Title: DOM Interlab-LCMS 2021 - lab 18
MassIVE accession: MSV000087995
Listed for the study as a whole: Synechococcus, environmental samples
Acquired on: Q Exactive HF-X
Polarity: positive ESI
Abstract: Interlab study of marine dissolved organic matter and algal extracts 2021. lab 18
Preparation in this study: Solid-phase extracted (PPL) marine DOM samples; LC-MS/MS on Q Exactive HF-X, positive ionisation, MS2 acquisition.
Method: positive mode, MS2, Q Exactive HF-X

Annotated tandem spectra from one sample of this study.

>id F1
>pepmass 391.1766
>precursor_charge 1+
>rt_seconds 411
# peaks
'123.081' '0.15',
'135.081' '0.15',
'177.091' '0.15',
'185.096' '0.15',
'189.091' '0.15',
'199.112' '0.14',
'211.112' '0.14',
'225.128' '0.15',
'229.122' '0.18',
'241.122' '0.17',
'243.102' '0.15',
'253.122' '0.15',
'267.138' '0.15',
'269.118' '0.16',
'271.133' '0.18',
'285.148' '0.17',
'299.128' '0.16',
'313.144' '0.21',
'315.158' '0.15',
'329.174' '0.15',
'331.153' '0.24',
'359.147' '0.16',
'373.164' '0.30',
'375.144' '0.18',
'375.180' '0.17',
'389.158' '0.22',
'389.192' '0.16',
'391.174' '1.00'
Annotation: Fragment formulas: 373.164 C21H25O6+, 331.153 C19H23O5+, 313.144 C19H21O4+. Ion formula C21H27O7+; adduct and structure open. Estimated probability 1.00.

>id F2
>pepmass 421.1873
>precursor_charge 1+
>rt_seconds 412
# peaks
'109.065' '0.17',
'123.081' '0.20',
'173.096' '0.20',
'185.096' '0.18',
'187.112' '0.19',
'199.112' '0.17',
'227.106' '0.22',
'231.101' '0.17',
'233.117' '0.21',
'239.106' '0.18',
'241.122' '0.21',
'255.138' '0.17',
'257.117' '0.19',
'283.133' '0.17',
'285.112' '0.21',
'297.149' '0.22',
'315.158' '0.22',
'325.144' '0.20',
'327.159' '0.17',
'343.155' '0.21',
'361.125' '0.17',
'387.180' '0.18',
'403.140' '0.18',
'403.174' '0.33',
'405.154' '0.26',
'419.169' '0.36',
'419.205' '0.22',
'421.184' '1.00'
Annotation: Unknown.

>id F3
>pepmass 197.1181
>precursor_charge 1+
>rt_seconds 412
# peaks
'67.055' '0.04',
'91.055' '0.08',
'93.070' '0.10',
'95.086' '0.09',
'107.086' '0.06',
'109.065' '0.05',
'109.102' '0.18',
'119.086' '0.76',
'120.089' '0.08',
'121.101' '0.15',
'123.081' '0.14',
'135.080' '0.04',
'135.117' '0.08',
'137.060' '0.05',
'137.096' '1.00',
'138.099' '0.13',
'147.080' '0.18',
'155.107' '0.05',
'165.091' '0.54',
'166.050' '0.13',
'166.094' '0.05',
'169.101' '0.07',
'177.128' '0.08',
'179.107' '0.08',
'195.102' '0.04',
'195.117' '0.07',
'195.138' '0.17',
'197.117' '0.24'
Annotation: Main product ions: 165.091 C10H13O2+, 137.096 C9H13O+, 119.086 C9H11+. Ion formula C11H17O3+; adduct and structure open. Estimated probability 1.00.

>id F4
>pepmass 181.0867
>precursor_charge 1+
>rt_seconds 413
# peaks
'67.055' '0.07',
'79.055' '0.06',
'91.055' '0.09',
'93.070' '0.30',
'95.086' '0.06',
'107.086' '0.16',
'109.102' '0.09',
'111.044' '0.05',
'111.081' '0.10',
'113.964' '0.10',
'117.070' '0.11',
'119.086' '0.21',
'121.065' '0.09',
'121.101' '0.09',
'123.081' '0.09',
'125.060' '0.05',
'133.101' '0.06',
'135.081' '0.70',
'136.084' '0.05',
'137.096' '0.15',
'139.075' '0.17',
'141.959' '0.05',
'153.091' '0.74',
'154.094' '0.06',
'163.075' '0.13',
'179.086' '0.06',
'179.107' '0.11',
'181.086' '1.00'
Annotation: Fragments: 153.091 C9H13O2+, 135.081 C9H11O+. Ion formula C10H13O3+; adduct and structure open. Estimated probability 1.00.

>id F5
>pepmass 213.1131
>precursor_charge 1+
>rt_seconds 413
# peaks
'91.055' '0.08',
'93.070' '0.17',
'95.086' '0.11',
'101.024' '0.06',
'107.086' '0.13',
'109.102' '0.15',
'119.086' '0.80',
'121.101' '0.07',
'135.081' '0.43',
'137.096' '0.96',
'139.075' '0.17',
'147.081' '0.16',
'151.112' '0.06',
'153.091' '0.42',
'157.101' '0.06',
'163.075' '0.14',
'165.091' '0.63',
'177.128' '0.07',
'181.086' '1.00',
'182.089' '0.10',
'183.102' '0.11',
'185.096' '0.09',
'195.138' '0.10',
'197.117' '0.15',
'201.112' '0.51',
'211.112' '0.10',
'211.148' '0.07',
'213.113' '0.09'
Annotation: Fragments: 181.086 C10H13O3+, 165.091 C10H13O2+, 153.091 C9H13O2+, 137.096 C9H13O+, 135.081 C9H11O+, 119.086 C9H11+. Ion formula C11H17O4+; adduct and structure open. Estimated probability 1.00.

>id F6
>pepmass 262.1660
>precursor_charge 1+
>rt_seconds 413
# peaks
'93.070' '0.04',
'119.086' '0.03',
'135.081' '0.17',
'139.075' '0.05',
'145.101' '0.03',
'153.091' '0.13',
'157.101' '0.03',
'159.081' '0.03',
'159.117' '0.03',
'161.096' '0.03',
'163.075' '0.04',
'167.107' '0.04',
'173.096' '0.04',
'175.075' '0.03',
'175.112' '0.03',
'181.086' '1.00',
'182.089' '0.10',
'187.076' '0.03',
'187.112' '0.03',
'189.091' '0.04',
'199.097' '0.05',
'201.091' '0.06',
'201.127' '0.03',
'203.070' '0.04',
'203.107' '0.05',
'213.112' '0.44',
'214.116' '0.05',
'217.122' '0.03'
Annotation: Main product ions: 213.112 C11H17O4+, 199.097 C10H15O4+, 181.086 C10H13O3+, 153.091 C9H13O2+, 139.075 C8H11O2+, 135.081 C9H11O+. Ion C12H24NO5+, likely [M+NH4]+ of C12H20O5; structure open. Estimated probability 0.99.

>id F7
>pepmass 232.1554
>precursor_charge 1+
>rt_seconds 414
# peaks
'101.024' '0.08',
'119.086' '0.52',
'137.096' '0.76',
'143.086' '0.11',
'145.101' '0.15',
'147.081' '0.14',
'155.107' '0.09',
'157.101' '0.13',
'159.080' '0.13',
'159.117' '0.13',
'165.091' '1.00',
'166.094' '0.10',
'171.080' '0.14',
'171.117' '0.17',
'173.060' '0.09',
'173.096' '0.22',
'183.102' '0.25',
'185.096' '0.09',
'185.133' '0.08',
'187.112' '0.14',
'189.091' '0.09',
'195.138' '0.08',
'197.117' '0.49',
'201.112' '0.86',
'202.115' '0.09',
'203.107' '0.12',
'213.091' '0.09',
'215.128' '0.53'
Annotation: Peaks explained: 215.128 C11H19O4+, 201.112 C10H17O4+, 165.091 C10H13O2+, 137.096 C9H13O+. Ion C11H22NO4+, likely [M+NH4]+ of C11H18O4; structure open. Estimated probability 0.93.

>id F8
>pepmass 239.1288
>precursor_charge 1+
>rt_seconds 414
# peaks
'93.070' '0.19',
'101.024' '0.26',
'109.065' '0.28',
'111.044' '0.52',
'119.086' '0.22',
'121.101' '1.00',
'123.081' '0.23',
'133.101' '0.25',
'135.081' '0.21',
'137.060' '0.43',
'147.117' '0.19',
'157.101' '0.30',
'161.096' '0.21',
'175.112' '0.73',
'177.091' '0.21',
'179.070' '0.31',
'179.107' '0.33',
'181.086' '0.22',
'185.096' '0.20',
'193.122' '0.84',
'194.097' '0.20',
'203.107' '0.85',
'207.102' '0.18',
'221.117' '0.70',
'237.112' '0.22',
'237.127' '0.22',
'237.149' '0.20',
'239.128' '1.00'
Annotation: Peaks explained: 203.107 C13H15O2+, 193.122 C12H17O2+. Ion formula C13H19O4+; adduct and structure open. Estimated probability 1.00.

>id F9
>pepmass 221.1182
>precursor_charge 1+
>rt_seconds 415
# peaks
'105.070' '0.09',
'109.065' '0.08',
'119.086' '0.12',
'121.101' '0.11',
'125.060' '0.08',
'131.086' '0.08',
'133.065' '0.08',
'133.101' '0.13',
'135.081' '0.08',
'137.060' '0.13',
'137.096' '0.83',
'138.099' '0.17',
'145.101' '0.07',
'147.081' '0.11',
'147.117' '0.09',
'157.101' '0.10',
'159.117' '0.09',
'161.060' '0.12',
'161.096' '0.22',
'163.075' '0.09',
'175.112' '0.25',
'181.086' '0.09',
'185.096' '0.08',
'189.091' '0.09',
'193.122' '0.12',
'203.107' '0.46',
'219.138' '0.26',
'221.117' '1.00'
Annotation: Assigned ions: 203.107 C13H15O2+, 175.112 C12H15O+, 161.096 C11H13O+, 137.096 C9H13O+, 137.060 C8H9O2+, 133.101 C10H13+. Ion formula C13H17O3+; adduct and structure open. Estimated probability 1.00.

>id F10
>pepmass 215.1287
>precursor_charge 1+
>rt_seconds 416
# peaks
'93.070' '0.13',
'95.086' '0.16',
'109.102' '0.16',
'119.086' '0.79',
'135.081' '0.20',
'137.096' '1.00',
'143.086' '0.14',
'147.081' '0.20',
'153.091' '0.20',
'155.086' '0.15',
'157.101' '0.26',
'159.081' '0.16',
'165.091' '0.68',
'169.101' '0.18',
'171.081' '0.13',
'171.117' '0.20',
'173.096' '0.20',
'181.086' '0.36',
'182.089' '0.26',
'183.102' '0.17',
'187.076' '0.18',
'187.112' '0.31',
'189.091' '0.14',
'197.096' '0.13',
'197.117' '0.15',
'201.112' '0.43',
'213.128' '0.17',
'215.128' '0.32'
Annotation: Assigned ions: 201.112 C10H17O4+, 165.091 C10H13O2+, 137.096 C9H13O+, 119.086 C9H11+. Ion C11H19O4+, likely [M+H]+ of C11H18O4; structure open. Estimated probability 0.93.

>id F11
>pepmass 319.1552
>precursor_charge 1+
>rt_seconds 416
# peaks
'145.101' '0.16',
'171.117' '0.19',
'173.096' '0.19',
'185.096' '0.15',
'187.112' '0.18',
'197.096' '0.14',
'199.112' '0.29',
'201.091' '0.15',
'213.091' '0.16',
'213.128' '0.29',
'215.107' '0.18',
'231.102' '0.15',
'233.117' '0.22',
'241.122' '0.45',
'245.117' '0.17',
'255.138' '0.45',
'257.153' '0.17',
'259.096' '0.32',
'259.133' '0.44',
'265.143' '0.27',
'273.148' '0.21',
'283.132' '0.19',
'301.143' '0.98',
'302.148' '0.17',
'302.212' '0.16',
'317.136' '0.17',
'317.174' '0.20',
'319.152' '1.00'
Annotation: Unknown.

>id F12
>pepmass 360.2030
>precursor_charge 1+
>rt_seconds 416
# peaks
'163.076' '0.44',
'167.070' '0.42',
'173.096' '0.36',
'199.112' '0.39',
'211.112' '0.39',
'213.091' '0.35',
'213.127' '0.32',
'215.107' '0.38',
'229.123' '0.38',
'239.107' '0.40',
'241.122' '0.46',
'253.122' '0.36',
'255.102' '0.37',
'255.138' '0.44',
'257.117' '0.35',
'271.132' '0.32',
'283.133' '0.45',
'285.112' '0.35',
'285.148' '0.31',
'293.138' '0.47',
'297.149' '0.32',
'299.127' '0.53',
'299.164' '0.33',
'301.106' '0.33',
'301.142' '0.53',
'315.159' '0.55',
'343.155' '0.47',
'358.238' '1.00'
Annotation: Unassigned.

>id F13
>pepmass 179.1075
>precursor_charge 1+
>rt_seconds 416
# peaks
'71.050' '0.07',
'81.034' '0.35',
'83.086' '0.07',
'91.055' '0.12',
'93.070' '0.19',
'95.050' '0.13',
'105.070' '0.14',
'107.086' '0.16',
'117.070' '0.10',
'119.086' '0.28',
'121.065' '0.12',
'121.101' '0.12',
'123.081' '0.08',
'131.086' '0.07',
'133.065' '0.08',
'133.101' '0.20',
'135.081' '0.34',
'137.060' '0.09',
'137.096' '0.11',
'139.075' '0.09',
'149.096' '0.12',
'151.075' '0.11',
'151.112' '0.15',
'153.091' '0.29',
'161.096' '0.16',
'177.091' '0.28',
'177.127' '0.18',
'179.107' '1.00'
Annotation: Fragment formulas: 153.091 C9H13O2+, 135.081 C9H11O+, 119.086 C9H11+, 81.034 C5H5O+. Ion formula C11H15O2+; adduct and structure open. Estimated probability 1.00.

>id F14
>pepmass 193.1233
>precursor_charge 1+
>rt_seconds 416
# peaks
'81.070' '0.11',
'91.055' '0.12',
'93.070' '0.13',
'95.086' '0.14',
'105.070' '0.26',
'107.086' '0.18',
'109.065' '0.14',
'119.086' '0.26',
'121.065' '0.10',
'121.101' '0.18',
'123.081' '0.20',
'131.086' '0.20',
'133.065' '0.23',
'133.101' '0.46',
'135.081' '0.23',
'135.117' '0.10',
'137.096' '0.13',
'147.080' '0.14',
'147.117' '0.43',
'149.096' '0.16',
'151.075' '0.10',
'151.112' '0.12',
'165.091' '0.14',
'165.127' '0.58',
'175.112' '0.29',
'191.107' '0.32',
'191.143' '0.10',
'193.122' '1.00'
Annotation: Fragments: 165.127 C11H17O+, 133.101 C10H13+. Ion formula C12H17O2+; adduct and structure open. Estimated probability 1.00.

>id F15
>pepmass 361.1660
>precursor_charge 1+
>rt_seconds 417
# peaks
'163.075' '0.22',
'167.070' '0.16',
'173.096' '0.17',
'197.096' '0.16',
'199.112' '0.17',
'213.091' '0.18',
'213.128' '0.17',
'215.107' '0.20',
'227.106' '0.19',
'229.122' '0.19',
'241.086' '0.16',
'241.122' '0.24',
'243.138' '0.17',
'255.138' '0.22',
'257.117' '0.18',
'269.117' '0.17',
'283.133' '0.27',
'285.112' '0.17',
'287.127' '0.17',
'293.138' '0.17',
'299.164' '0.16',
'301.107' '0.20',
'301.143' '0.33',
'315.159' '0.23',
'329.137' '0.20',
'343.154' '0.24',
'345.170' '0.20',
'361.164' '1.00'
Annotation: Fragments: 343.154 C20H23O5+, 315.159 C19H23O4+, 301.143 C18H21O4+, 283.133 C18H19O3+, 255.138 C17H19O2+, 241.122 C16H17O2+. Ion formula C20H25O6+; adduct and structure open. Estimated probability 1.00.

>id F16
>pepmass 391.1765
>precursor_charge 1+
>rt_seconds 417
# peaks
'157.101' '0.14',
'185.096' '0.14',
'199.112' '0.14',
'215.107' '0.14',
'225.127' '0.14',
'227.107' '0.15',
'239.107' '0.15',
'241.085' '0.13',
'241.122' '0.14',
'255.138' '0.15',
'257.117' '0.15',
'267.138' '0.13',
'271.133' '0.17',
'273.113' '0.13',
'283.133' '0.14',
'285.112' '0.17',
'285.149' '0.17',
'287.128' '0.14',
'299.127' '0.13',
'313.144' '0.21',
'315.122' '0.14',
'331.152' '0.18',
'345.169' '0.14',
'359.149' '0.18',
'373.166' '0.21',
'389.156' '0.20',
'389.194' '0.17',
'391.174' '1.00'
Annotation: Ion C21H27O7+, likely [M+H]+ of C21H26O7; structure open. Estimated probability 1.00.
Chance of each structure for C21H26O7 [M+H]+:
- Salvinorin B, COC(=O)C1CC(O)C(=O)C2C1(C)CCC1C(=O)OC(c3ccoc3)CC12C 0.39
- COC1C(=O)C=C(C)C2CC3OC(=O)CC4C(C)C(=O)C5(O)OCC34C5C21C 0.07
- not listed 0.54

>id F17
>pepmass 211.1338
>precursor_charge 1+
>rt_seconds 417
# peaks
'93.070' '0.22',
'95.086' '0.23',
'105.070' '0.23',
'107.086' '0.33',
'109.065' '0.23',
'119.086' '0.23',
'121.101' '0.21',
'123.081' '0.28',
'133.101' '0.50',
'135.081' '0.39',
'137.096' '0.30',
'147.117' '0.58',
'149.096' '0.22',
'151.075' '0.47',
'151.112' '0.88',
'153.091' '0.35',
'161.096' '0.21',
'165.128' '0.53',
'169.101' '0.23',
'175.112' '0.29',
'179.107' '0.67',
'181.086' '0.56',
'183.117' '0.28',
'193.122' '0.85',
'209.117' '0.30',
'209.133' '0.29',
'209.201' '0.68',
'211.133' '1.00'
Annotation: Main product ions: 193.122 C12H17O2+, 179.107 C11H15O2+, 151.112 C10H15O+. Ion C12H19O3+, likely [M+H]+ of C12H18O3; structure open. Estimated probability 1.00.
Chance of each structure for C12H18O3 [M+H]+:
- Jasmonic acid, CCC=CCC1C(=O)CCC1CC(=O)O 0.10
- C=C1C2CCC(C=O)(C1(C)C)C2(O)OC 0.03
- not listed 0.87

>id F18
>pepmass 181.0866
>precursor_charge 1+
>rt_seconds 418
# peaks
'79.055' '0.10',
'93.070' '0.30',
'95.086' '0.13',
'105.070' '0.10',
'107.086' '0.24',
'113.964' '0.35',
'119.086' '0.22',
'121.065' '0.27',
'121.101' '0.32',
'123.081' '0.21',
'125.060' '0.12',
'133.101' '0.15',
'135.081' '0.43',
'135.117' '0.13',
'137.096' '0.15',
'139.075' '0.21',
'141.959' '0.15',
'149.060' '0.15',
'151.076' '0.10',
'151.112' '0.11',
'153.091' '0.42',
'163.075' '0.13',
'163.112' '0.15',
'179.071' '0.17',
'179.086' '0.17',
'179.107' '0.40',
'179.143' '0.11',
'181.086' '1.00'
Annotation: Ion C10H13O3+, likely [M+H]+ of C10H12O3; structure open. Estimated probability 0.93.
Chance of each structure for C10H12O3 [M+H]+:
- Coniferyl alcohol, COc1cc(C=CCO)ccc1O 0.08
- Anisyl acetate, COc1ccc(COC(C)=O)cc1 0.04
- not listed 0.88

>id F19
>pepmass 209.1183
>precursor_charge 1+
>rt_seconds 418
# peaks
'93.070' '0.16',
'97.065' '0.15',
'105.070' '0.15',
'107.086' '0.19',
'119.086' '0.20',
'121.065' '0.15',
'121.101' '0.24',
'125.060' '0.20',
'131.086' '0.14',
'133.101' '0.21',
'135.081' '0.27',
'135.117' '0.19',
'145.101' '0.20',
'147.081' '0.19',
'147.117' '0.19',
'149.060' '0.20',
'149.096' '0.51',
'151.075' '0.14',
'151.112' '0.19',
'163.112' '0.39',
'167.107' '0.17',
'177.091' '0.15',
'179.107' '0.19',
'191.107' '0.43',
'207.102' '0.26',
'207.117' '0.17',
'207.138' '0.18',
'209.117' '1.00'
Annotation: Assigned ions: 191.107 C12H15O2+, 163.112 C11H15O+, 149.096 C10H13O+, 135.081 C9H11O+. Ion formula C12H17O3+; adduct and structure open. Estimated probability 1.00.

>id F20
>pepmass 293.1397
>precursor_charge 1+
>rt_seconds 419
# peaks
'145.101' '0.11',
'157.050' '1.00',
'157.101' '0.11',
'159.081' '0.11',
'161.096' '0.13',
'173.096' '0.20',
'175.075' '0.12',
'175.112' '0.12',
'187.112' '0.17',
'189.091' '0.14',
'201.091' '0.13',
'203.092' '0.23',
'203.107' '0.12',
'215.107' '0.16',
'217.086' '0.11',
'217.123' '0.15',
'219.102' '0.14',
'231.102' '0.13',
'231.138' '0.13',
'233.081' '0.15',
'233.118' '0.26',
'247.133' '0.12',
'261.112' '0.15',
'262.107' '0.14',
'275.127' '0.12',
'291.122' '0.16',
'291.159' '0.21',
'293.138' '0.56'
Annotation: Ion formula C16H21O5+; adduct and structure open. Estimated probability 0.99.

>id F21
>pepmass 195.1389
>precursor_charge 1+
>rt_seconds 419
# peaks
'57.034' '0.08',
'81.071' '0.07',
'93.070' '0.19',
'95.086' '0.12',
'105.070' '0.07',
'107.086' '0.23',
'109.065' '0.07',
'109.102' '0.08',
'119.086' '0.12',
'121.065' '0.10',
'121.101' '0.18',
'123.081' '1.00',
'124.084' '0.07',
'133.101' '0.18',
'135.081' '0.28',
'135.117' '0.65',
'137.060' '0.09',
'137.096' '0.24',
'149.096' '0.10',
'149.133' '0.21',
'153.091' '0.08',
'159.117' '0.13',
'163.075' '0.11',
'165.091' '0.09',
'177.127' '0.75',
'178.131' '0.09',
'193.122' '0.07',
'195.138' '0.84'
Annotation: Peaks explained: 177.127 C12H17O+, 137.096 C9H13O+, 135.117 C10H15+, 135.081 C9H11O+, 123.081 C8H11O+, 107.086 C8H11+. Ion formula C12H19O2+; adduct and structure open. Estimated probability 1.00.

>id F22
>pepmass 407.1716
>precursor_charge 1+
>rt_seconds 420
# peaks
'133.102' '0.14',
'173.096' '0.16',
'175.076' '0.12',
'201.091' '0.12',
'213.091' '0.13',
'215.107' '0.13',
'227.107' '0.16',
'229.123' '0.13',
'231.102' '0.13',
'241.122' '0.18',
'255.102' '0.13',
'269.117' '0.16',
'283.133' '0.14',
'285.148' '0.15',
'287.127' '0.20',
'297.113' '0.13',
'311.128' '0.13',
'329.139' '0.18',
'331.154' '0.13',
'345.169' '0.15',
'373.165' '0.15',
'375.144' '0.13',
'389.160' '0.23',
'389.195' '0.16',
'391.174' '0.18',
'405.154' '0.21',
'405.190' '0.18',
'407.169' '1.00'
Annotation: Fragments: 389.160 C21H25O7+, 287.127 C17H19O4+. Ion C21H27O8+, likely [M+H]+ of C21H26O8; structure open. Estimated probability 0.94.
Chance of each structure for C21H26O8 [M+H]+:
- Ailantinol A, COC(=O)C(C)C1CC(=O)OC2CC3C(C)=CC(=O)C(O)C3(C)C3C(=O)OCC213 0.30
- not listed 0.70
